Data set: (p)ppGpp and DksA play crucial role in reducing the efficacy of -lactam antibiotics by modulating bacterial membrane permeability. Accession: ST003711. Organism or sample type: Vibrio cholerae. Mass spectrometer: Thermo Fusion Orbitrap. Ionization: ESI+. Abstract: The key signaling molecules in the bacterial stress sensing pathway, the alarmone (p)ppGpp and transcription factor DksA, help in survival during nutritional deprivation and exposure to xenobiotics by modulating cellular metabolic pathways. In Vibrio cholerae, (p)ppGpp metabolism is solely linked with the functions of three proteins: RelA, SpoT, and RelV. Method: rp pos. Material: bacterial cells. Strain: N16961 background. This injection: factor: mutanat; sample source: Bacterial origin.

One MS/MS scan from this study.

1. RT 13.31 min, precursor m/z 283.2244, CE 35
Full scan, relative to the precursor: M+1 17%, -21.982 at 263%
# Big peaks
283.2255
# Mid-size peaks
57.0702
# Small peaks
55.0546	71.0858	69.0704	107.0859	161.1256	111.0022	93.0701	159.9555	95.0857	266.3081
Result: C15H32NaO3+; most likely C15H32O3 as [M+Na]+. No structure assigned. Another ion of the same compound would help confirm this. Estimated probability 0.90.
Fragment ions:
  283.2255: precursor
  107.0859: C8H11+
  95.0857: C7H11+
  93.0701: C7H9+
  71.0858: C5H11+
  69.0704: C5H9+
  57.0702: C4H9+
  55.0546: C4H7+
